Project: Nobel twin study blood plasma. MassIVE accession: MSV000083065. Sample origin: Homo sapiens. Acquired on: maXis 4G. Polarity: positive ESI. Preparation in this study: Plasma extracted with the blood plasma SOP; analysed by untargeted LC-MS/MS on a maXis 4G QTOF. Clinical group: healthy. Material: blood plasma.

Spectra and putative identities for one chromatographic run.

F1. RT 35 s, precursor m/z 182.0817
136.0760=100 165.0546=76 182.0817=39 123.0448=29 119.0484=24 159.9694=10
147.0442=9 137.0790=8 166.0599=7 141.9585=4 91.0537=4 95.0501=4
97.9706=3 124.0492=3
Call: Composition C9H12NO3+; not identified further. Class: Carboxylic acids and derivatives.
Fragment ions: m/z 91.0537 C7H7+ (loss of C2H5NO3); m/z 119.0484 C8H7O+ (loss of CH5NO2); m/z 123.0448 C7H7O2+ (loss of C2H5NO); m/z 136.0760 C8H10NO+ (loss of CH2O2); m/z 147.0442 C9H7O2+ (loss of H2O + NH3); m/z 165.0546 C9H9O3+ (loss of NH3); m/z 182.0817 C9H12NO3+ (precursor)

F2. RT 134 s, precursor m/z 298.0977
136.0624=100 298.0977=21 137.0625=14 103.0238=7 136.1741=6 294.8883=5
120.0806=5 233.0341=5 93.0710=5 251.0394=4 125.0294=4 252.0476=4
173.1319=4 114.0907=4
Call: Composition C11H16N5O3S+; not identified further.
Ranked candidates for C11H15N5O3S [M+H]+: 5'-methylthioadenosine, CSCC1OC(n2cnc3c(N)ncnc32)C(O)C1O 0.26; CSC1C(O)C(CO)OC1n1cnc2c(N)ncnc21 0.05; not listed 0.69
Fragment ions: m/z 120.0806 C8H10N+; m/z 136.0624 C5H6N5+; m/z 137.0625 C5H13O2S+; m/z 298.0977 C11H16N5O3S+ (precursor)

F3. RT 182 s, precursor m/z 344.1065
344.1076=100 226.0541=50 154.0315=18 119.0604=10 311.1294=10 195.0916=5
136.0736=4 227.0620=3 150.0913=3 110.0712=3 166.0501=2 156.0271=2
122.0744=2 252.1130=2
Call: C17H18N3O3S+; most likely C17H17N3O3S as [M+H]+. No structure assigned. Class: Benzimidazoles.
Ranked candidates for C17H17N3O3S [M+H]+: Cc1c(OCCC(=O)O)ccnc1CSc1nc2ccccc2[nH]1 (in silico) 0.22; not listed 0.78
Fragment ions: m/z 110.0712 C5H8N3+; m/z 119.0604 C7H7N2+; m/z 150.0913 C9H12NO+; m/z 154.0315 C7H8NOS+; m/z 166.0501 C8H8NO3+; m/z 195.0916 C13H11N2+; m/z 226.0541 C10H12NO3S+; m/z 344.1076 C17H18N3O3S+ (precursor)

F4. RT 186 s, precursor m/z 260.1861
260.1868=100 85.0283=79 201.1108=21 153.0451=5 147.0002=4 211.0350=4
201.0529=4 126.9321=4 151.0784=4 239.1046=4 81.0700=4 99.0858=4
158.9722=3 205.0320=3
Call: Composition C13H26NO4+; not identified further.
Fragment ions: m/z 81.0700 C6H9+; m/z 85.0283 C4H5O2+; m/z 260.1868 C13H26NO4+ (precursor)

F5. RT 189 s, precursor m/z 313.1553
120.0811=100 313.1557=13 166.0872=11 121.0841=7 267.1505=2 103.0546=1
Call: Composition C18H21N2O3+; not identified further. Class: Carboxylic acids and derivatives.
Fragment ions: m/z 120.0811 C8H10N+; m/z 166.0872 C9H12NO2+; m/z 313.1557 C18H21N2O3+ (precursor)

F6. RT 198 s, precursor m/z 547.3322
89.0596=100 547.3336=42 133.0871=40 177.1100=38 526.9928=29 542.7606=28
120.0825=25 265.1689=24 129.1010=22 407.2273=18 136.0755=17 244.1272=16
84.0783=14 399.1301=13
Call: No confident match or formula.

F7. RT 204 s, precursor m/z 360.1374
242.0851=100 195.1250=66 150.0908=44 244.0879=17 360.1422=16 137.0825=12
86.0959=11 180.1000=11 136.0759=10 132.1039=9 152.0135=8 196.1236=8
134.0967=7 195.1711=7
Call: C18H21N3O3S, [M+H]+: rabeprazole or an isomer (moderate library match). COCCCOc1ccnc(CS(=O)c2nc3ccccc3[nH]2)c1C. Class: Benzimidazoles.
Fragment ions: m/z 134.0967 C9H12N+; m/z 136.0759 C8H10NO+; m/z 150.0908 C9H12NO+; m/z 195.1250 C11H17NO2+•; m/z 242.0851 C11H16NO3S+; m/z 360.1422 C18H22N3O3S+ (precursor)

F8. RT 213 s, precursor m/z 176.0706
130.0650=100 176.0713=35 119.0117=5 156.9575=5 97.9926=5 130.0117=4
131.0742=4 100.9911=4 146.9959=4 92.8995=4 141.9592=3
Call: C10H10NO2+; most likely C10H9NO2 as [M+H]+. No structure assigned.
Ranked candidates for C10H9NO2 [M+H]+: Indole-3-acetic acid, O=C(O)Cc1c[nH]c2ccccc12 0.30; not listed 0.70
Fragment ions: m/z 130.0650 C9H8N+ (loss of CH2O2); m/z 176.0713 C10H10NO2+ (precursor)

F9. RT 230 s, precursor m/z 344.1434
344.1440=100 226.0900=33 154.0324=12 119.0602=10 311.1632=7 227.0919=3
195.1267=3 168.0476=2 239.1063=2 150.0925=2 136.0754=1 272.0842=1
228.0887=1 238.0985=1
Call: C18H21N3O2S, [M+H]+, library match (level 2). SMILES COCCCOc1ccnc(CSc2nc3ccccc3[nH]2)c1C.
Fragment ions: m/z 119.0602 C7H7N2+; m/z 136.0754 C8H10NO+; m/z 150.0925 C9H12NO+; m/z 154.0324 C7H8NOS+; m/z 168.0476 C8H10NOS+; m/z 226.0900 C11H16NO2S+; m/z 239.1063 C16H15O2+; m/z 311.1632 C18H21N3O2+•; m/z 344.1440 C18H22N3O2S+ (precursor)

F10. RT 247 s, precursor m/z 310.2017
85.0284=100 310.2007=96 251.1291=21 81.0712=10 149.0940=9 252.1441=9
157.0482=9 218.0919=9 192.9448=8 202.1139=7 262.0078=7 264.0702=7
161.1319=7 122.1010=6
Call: [M+H]+ of CAR 10:3, C17H27NO4 (rule-based lipid annotation). The chain is known only by its carbons and double bonds.
Fragment ions: m/z 85.0284 C4H5O2+; m/z 161.1319 C12H17+; m/z 251.1291 C14H19O4+ (loss of C3H9N); m/z 310.2007 C17H28NO4+ (precursor)

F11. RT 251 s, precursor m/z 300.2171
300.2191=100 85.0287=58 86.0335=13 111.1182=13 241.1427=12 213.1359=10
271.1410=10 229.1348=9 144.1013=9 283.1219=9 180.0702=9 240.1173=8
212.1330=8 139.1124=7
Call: Level 3: CAR 9:1 | C16H29NO4 | [M+H]+.
Fragment ions: m/z 85.0287 C4H5O2+; m/z 139.1124 C9H15O+; m/z 144.1013 C7H14NO2+; m/z 241.1427 C13H21O4+ (loss of C3H9N); m/z 300.2191 C16H30NO4+ (precursor)

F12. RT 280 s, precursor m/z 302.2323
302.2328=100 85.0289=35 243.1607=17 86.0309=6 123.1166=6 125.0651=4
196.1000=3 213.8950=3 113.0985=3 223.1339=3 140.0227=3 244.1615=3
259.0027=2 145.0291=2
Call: Composition C16H32NO4+; not identified further. Class: Fatty Acyls.
Fragment ions: m/z 85.0289 C4H5O2+; m/z 123.1166 C9H15+; m/z 302.2328 C16H32NO4+ (precursor)

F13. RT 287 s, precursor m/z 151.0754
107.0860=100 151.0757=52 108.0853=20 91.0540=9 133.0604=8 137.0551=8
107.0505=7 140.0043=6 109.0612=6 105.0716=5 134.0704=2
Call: C9H11O2+; most likely C9H10O2 as [M+H]+. No structure assigned.
Fragment ions: m/z 91.0540 C7H7+ (loss of C2H4O2); m/z 107.0860 C8H11+ (loss of CO2); m/z 151.0757 C9H11O2+ (precursor)

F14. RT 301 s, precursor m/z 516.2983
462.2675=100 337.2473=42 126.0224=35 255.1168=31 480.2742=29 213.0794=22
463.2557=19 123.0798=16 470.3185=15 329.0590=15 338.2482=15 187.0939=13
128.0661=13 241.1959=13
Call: Composition C26H46NO7S+; not identified further. Class: Steroids and steroid derivatives.
Fragment ions: m/z 123.0798 C8H11O+; m/z 126.0224 C2H8NO3S+; m/z 213.0794 C7H17O5S+; m/z 241.1959 C18H25+; m/z 255.1168 C20H15+; m/z 462.2675 C26H40NO4S+ (loss of 3 H2O)

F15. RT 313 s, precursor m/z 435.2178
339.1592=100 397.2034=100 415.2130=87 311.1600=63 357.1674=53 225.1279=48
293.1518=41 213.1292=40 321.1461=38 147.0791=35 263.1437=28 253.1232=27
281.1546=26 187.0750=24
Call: Formula C24H31FO6, ion [M+H]+. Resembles Triamcinolone acetonide (CC1(C)OC2CC3C4CCC5=CC(=O)C=CC5(C)C4(F)C(O)CC3(C)C2(C(=O)CO)O1) but not peak for peak; possibly an isomer. Could also be CC1(C)OC2CC3C4CC=C5CC(=O)C=CC5(C)C4(F)C(O)CC3(C)C2(C(=O)CO)O1.
Fragment ions: m/z 187.0750 C12H11O2+; m/z 213.1292 C12H18FO2+; m/z 263.1437 C16H20FO2+; m/z 397.2034 C21H30FO6+ (loss of C3H2); m/z 415.2130 C24H31O6+ (loss of HF)

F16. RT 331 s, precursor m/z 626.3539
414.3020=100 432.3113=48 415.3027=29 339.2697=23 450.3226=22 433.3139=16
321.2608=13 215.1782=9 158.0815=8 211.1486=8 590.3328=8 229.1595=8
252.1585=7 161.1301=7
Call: C32H52NO11+; most likely C32H51NO11 as [M+H]+. No structure assigned. Class: Steroids and steroid derivatives.
Ranked candidates for C32H51NO11 [M+H]+: Glycochenodeoxycholic acid 3-glucuronide, CC(CCC(=O)NCC(=O)O)C1CCC2C3C(O)CC4CC(OC5OC(C(=O)O)C(O)C(O)C5O)CCC4(C)C3CCC12C 0.14; CC(CCC(=O)NCC(=O)O)C1CCC2C3CCC4CC(OC5OC(C(=O)O)C(O)C(O)C5O)CCC4(C)C3CC(O)C12C (in silico) 0.08; not listed 0.78
Fragment ions: m/z 158.0815 C7H12NO3+; m/z 211.1486 C16H19+; m/z 229.1595 C16H21O+; m/z 339.2697 C24H35O+; m/z 414.3020 C26H40NO3+; m/z 432.3113 C26H42NO4+; m/z 450.3226 C26H44NO5+; m/z 590.3328 C32H48NO9+ (loss of 2 H2O)

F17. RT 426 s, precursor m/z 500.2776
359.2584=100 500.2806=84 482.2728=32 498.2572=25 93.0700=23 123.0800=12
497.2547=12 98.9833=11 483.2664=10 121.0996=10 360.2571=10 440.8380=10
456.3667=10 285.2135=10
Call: Lipid: LPE 20:5 (C25H42NO7P, [M+H]+). The chain is known only by its carbons and double bonds.
Fragment ions: m/z 93.0700 C7H9+; m/z 98.9833 H4O4P+; m/z 123.0800 C8H11O+; m/z 359.2584 C23H35O3+; m/z 500.2806 C25H43NO7P+ (precursor)

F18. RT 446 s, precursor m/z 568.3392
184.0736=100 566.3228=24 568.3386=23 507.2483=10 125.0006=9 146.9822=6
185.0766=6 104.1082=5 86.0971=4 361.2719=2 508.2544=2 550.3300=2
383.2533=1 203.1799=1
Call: Composition C30H51NO7P+; not identified further. Class: Glycerophospholipids.
Fragment ions: m/z 86.0971 C5H12N+; m/z 125.0006 C2H6O4P+; m/z 184.0736 C5H15NO4P+; m/z 568.3386 C30H51NO7P+ (precursor)

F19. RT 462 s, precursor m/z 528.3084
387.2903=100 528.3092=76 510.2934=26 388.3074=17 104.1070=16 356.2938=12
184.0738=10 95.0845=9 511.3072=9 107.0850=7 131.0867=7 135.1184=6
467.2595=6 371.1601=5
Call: Composition C27H47NO7P+; not identified further. Class: Glycerophospholipids.
Fragment ions: m/z 104.1070 C5H14NO+; m/z 107.0850 C8H11+; m/z 184.0738 C5H15NO4P+; m/z 356.2938 C24H38NO+; m/z 387.2903 C25H39O3+; m/z 528.3092 C27H47NO7P+ (precursor)

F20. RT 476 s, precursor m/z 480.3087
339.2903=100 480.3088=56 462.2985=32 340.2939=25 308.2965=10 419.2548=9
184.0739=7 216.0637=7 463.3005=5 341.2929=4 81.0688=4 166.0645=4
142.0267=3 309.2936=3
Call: Composition C23H47NO7P+; not identified further. Class: Glycerophospholipids.
Fragment ions: m/z 184.0739 C5H15NO4P+; m/z 216.0637 C5H15NO6P+; m/z 339.2903 C21H39O3+; m/z 419.2548 C21H40O6P+ (loss of C2H7NO); m/z 462.2985 C23H45NO6P+ (loss of H2O); m/z 480.3088 C23H47NO7P+ (precursor)

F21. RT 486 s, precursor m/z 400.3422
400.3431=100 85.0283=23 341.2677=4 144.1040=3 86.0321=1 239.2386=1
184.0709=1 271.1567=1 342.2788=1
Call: Composition C23H46NO4+; not identified further.
Fragment ions: m/z 85.0283 C4H5O2+; m/z 341.2677 C20H37O4+ (loss of C3H9N); m/z 400.3431 C23H46NO4+ (precursor)

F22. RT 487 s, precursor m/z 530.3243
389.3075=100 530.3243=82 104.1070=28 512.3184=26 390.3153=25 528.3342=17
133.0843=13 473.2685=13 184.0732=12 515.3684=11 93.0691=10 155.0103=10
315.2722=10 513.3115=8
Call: Composition C27H49NO7P+; not identified further. Class: Glycerophospholipids.
Fragment ions: m/z 93.0691 C7H9+; m/z 104.1070 C5H14NO+; m/z 155.0103 C3H8O5P+; m/z 184.0732 C5H15NO4P+; m/z 390.3153 C21H45NO3P+; m/z 473.2685 C24H42O7P+ (loss of C3H7N); m/z 530.3243 C27H49NO7P+ (precursor)

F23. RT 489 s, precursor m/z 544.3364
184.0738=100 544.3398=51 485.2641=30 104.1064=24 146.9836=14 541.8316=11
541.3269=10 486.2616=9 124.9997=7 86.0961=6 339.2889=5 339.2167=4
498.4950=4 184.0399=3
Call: Composition C26H52NNaO7P+; not identified further. Class: Glycerophospholipids.
Fragment ions: m/z 86.0961 C5H12N+; m/z 104.1064 C5H14NO+; m/z 146.9836 C4H4O4P+; m/z 339.2889 C21H39O3+; m/z 485.2641 C23H43NaO7P+ (loss of C3H9N); m/z 486.2616 C22H42NNaO7P+ (loss of C4H10); m/z 544.3398 C26H52NNaO7P+ (precursor)

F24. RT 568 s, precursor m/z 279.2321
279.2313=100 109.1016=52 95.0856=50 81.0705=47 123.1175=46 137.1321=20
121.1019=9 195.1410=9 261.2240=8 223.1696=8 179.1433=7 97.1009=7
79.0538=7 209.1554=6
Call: Composition C18H31O2+; not identified further. Class: Fatty Acyls.
Fragment ions: m/z 79.0538 C6H7+; m/z 81.0705 C6H9+; m/z 95.0856 C7H11+; m/z 97.1009 C7H13+; m/z 109.1016 C8H13+; m/z 121.1019 C9H13+; m/z 123.1175 C9H15+; m/z 137.1321 C10H17+; m/z 179.1433 C12H19O+; m/z 223.1696 C14H23O2+ (loss of C4H8); m/z 279.2313 C18H31O2+ (precursor)

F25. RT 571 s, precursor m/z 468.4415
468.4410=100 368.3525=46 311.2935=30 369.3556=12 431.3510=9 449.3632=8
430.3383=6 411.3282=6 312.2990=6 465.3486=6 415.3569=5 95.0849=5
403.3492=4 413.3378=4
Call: Composition C29H58NO3+; not identified further.
Ranked candidates for C29H57NO3 [M+H]+: CCCCCCCCCCCCCCCCCC(=O)OCCN1C(C)(C)CC(O)CC1(C)C 0.22; CCCCCCCCCCCCCCCCCCOC(=O)CN1C(C)(C)CC(O)CC1(C)C 0.03; not listed 0.75
Fragment ions: m/z 95.0849 C7H11+; m/z 311.2935 C20H39O2+; m/z 368.3525 C23H46NO2+; m/z 468.4410 C29H58NO3+ (precursor)

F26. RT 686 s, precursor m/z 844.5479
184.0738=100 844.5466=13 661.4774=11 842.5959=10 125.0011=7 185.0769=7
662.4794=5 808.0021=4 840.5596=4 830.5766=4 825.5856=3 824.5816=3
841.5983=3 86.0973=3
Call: Composition C46H80NNaO9P+; not identified further. Class: Glycerophospholipids. Another ion of the same compound would help confirm this.

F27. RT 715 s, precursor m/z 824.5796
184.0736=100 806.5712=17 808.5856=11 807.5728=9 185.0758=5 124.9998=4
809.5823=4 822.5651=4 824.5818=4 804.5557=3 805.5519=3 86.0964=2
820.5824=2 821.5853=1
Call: C46H83NO9P+; most likely C46H82NO9P as [M+H]+. No structure assigned. Class: Glycerophospholipids.
Fragment ions: m/z 124.9998 C2H6O4P+; m/z 184.0736 C5H15NO4P+; m/z 806.5712 C46H81NO8P+ (loss of H2O); m/z 824.5818 C46H83NO9P+ (precursor)

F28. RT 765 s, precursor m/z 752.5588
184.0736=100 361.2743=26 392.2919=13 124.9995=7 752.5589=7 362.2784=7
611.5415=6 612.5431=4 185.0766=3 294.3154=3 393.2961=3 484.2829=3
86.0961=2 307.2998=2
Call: Composition C43H79NO7P+; not identified further. Class: Glycerophospholipids.
Fragment ions: m/z 124.9995 C2H6O4P+; m/z 184.0736 C5H15NO4P+; m/z 361.2743 C23H37O3+; m/z 392.2919 C20H43NO4P+; m/z 611.5415 C41H71O3+; m/z 752.5589 C43H79NO7P+ (precursor)

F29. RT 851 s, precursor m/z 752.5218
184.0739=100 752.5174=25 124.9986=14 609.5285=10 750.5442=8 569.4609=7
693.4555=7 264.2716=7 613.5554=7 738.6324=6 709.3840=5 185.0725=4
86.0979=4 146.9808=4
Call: Composition C40H76NNaO8P+; not identified further. Class: Glycerophospholipids. Another ion of the same compound would help confirm this.
Fragment ions: m/z 613.5554 C39H74NaO3+; m/z 752.5174 C40H76NNaO8P+ (precursor)

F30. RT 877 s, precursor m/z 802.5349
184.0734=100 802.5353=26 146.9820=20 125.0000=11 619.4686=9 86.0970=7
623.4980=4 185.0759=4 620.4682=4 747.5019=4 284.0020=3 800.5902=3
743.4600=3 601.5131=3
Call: Composition C44H78NNaO8P+; not identified further. Class: Glycerophospholipids.
Fragment ions: m/z 86.0970 C5H12N+; m/z 146.9820 C2H5NaO4P+; m/z 802.5353 C44H78NNaO8P+ (precursor)
